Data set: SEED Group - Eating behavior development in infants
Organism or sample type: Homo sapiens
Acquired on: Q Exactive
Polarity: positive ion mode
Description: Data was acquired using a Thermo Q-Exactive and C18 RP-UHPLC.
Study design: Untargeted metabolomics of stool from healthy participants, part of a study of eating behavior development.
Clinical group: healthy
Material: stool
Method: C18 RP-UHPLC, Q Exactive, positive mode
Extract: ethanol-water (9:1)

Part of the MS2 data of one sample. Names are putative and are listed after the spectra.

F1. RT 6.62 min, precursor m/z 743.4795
mass=57.0703, height=2; mass=71.0858, height=1; mass=87.0441, height=5 "C4H7O2+";
mass=89.0597, height=11 "C4H9O2+"; mass=95.0855, height=2; mass=103.0389, height=11 "C4H7O3+";
mass=109.1011, height=1; mass=131.0702, height=2; mass=133.0859, height=6;
mass=147.0652, height=1; mass=177.1122, height=1; mass=227.2007, height=100 "C14H27O2+";
mass=228.2040, height=6
F2. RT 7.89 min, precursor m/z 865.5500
mass=67.0545, height=24 "C5H7+"; mass=71.0858, height=11 "C5H11+"; mass=79.0545, height=28 "C6H7+";
mass=81.0701, height=31 "C6H9+"; mass=87.0441, height=43 "C4H7O2+"; mass=89.0599, height=100 "C4H9O2+";
mass=91.0543, height=12 "C7H7+"; mass=93.0701, height=34 "C7H9+"; mass=95.0856, height=43 "C7H11+";
mass=105.0699, height=15 "C8H9+"; mass=107.0854, height=13 "C8H11+"; mass=117.0699, height=11 "C9H9+";
mass=119.0856, height=15 "C9H11+"; mass=131.0854, height=28 "C10H11+"; mass=133.0861, height=43;
mass=145.1008, height=14 "C11H13+"; mass=185.1319, height=12 "C14H17+"; mass=865.5490, height=24 "C42H82NaO16+ precursor"
F3. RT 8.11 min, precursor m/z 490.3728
mass=57.0704, height=9 "C4H9+"; mass=69.0702, height=5 "C5H9+"; mass=71.0858, height=8 "C5H11+";
mass=73.0287, height=5 "C3H5O2+"; mass=81.0700, height=6 "C6H9+"; mass=83.0857, height=5 "C6H11+";
mass=85.1014, height=6 "C6H13+"; mass=87.0442, height=7 "C4H7O2+"; mass=89.0597, height=35;
mass=95.0855, height=6 "C7H11+"; mass=103.0389, height=5 "C4H7O3+"; mass=133.0860, height=18;
mass=177.1118, height=7; mass=255.2305, height=6; mass=283.2626, height=12 "C18H35O2+";
mass=309.2781, height=100 "C20H37O2+"; mass=310.2814, height=8; mass=455.3354, height=5 "C26H47O6+ (H2O + NH3 lost)"

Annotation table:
F1 (743.4795): The ion is C36H71O15+.
F2 (865.5500): Likely formula C42H82O16 ([M+Na]+, ion C42H82NaO16+). This ion alone may not settle the call.
F3 (490.3728): Likely formula C26H48O7 ([M+NH4]+, ion C26H52NO7+).
